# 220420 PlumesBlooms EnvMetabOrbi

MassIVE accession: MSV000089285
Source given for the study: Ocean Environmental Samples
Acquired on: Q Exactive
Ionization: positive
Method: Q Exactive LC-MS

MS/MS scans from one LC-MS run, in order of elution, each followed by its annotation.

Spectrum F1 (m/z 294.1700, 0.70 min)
strong (>30%): 294.1701 [C16H24NO4+ (precursor)]
weak (<5%): 220.1332 [C13H18NO2+ loss of C3H6O2] 230.1541 [C15H20NO+ loss of CH2O2 + H2O] 234.1491 [C14H20NO2+ loss of C2H4O2] 248.1646 [C15H22NO2+ loss of CH2O2] 262.1271 276.1243 276.1600 [C16H22NO3+ loss of H2O] 276.1957 277.1185
Interpretation: Composition C16H24NO4+; not identified further. Estimated probability 0.97.

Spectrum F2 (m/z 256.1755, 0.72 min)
strong (>30%): 89.0597 [C4H9O2+ loss of C6H17NO4] 133.0858 [C6H13O3+ loss of C4H13NO3] 239.1489 [C10H23O6+ loss of NH3]
medium (5-30%): 151.0965 [C6H15O4+ loss of C4H11NO2] 177.1121 [C8H17O4+ loss of C2H9NO2]
weak (<5%): 195.1226 [C8H19O5+ loss of C2H7NO]
Interpretation: Best structure, with high confidence: pentaethylene glycol, OCCOCCOCCOCCOCCO (C10H22O6, [M+NH4]+). Estimated probability 0.91.
Structure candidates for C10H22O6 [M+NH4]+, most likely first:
pentaethylene glycol, OCCOCCOCCOCCOCCO (91%)
none of these (9%)

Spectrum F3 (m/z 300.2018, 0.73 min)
strong (>30%): 89.0597 [C4H9O2+] 133.0858 [C6H13O3+ loss of C6H17NO4] 283.1750 [C12H27O7+ loss of NH3]
medium (5-30%): 115.0560 159.0822 177.1121
weak (<5%): 195.1226 [C8H19O5+ loss of C4H11NO2] 239.1488 247.1349
Interpretation: Best structure, with high confidence: Hexaethylene glycol, OCCOCCOCCOCCOCCOCCO (C12H26O7, [M+NH4]+). Class: Organooxygen compounds. Estimated probability 0.94.
Structure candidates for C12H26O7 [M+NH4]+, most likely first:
Hexaethylene glycol, OCCOCCOCCOCCOCCOCCO (94%)
none of these (6%)

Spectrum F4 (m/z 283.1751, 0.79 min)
strong (>30%): 89.0598 [C4H9O2+ loss of C8H18O5] 133.0859 [C6H13O3+ loss of C6H14O4] 283.1717
medium (5-30%): 177.1125 [C8H17O4+ loss of C4H10O3] 265.1194 266.1014
weak (<5%): 87.0442 [C4H7O2+ loss of C8H20O5] 111.0442 239.1495 [C10H23O6+ loss of C2H4O] 265.0834
Interpretation: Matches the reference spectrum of Hexaethylene glycol. Formula C12H26O7, ion [M+H]+, structure O(CCOCCO)CCOCCOCCOCCO. Regioisomers cannot be ruled out by MS2. May be an in-source fragment of F3.

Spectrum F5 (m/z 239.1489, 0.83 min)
strong (>30%): 89.0598 [C4H9O2+ loss of C6H14O4] 133.0859 [C6H13O3+ loss of C4H10O3]
medium (5-30%): 239.1469 [C10H23O6+ (precursor)]
weak (<5%): 151.0966 [C6H15O4+ loss of C4H8O2] 177.1124 [C8H17O4+ loss of C2H6O2] 195.1234
Interpretation: Composition C10H23O6+; not identified further. Estimated probability 1.00.

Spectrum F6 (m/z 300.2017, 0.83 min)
strong (>30%): 89.0598 [C4H9O2+] 133.0859 [C6H13O3+ loss of C6H17NO4] 283.1751 [C12H27O7+ loss of NH3]
medium (5-30%): 115.0561 159.0824 177.1122
weak (<5%): 87.0441 195.1227 [C8H19O5+ loss of C4H11NO2] 239.1493
Interpretation: Best structure, with high confidence: Hexaethylene glycol, OCCOCCOCCOCCOCCOCCO (C12H26O7, [M+NH4]+). Class: Organooxygen compounds. Estimated probability 0.94.
Structure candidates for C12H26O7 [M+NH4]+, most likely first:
Hexaethylene glycol, OCCOCCOCCOCCOCCOCCO (94%)
none of these (6%)

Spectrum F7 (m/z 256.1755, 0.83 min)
strong (>30%): 89.0598 [C4H9O2+ loss of C6H17NO4] 133.0859 [C6H13O3+ loss of C4H13NO3] 239.1490 [C10H23O6+ loss of NH3]
medium (5-30%): 151.0966 [C6H15O4+ loss of C4H11NO2] 177.1121 [C8H17O4+ loss of C2H9NO2]
weak (<5%): 87.0441 97.0285 [C5H5O2+ loss of C5H21NO4] 195.1227 [C8H19O5+ loss of C2H7NO]
Interpretation: Best structure, with high confidence: pentaethylene glycol, OCCOCCOCCOCCOCCO (C10H22O6, [M+NH4]+). Estimated probability 0.91.
Structure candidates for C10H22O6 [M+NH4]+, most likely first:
pentaethylene glycol, OCCOCCOCCOCCOCCO (91%)
none of these (9%)

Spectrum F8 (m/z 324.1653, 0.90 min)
strong (>30%): 130.0863 [C6H12NO2+ loss of C7H14O6] 292.1391 [C12H22NO7+ loss of CH4O] 306.1547 [C13H24NO7+ loss of H2O] 324.1661 [C13H26NO8+ (precursor)]
medium (5-30%): 87.0441 [C4H7O2+] 88.0758 [C4H10NO+] 98.0600 [C5H8NO+] 116.0706 [C5H10NO2+] 160.0969 [C7H14NO3+ loss of C6H12O5] 274.1284 [C12H20NO6+ loss of CH6O2]
Interpretation: Composition C13H26NO8+; not identified further. Class: Organooxygen compounds. Estimated probability 1.00.

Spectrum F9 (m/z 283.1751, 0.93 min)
strong (>30%): 89.0598 [C4H9O2+ loss of C8H18O5] 133.0859 [C6H13O3+ loss of C6H14O4] 283.1709
medium (5-30%): 111.0441 177.1126 [C8H17O4+ loss of C4H10O3] 265.1190
weak (<5%): 87.0442 [C4H7O2+ loss of C8H20O5] 237.1237 265.0832 266.1044
Interpretation: [M+H]+ of Hexaethylene glycol (C12H26O7); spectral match. O(CCOCCO)CCOCCOCCOCCO Isomers are not excluded.

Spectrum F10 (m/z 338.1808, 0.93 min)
strong (>30%): 88.0758 [C4H10NO+] 129.0547 [C6H9O3+] 130.0863 [C6H12NO2+] 144.1019 [C7H14NO2+ loss of C7H14O6] 160.0967 [C7H14NO3+ loss of C7H14O5] 174.1125 [C8H16NO3+ loss of C6H12O5] 306.1552 [C13H24NO7+ loss of CH4O] 321.1088
medium (5-30%): 101.0599 [C5H9O2+] 112.0759 [C6H10NO+]
Interpretation: Composition C14H28NO8+; not identified further. Class: Organooxygen compounds. Estimated probability 1.00.

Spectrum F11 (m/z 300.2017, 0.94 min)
strong (>30%): 89.0598 [C4H9O2+] 133.0859 [C6H13O3+ loss of C6H17NO4] 283.1751 [C12H27O7+ loss of NH3]
medium (5-30%): 177.1122
weak (<5%): 87.0441 195.1228 239.1492 [C10H23O6+ loss of C2H7NO]
Interpretation: Best structure, with high confidence: Hexaethylene glycol, OCCOCCOCCOCCOCCOCCO (C12H26O7, [M+NH4]+). Estimated probability 0.95.
Structure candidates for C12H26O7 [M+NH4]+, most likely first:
Hexaethylene glycol, OCCOCCOCCOCCOCCOCCO (95%)
none of these (5%)

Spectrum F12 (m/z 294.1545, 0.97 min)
strong (>30%): 244.1176 [C11H18NO5+ loss of CH6O2] 262.1285 [C11H20NO6+ loss of CH4O]
medium (5-30%): 111.0440 [C6H7O2+ loss of C6H17NO5] 134.0598 [C8H8NO+ loss of C4H16O6] 138.0548 [C7H8NO2+ loss of C5H16O5] 152.0703 [C8H10NO2+ loss of C4H14O5] 160.0973 [C7H14NO3+ loss of C5H10O4] 226.1075 [C11H16NO4+ loss of CH8O3] 276.1444 [C12H22NO6+ loss of H2O] 277.1188
Interpretation: C12H24NO7+; most likely C12H23NO7 as [M+H]+. No structure assigned. Estimated probability 0.80.
Structure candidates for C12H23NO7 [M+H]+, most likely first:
COC1OC(C)C(NC(=O)C(O)CCO)C(O)C1OC (8%)
COC1OC(CO)C(O)C(O)C1CC1NCC(O)C1O (7%)
none of these (85%)
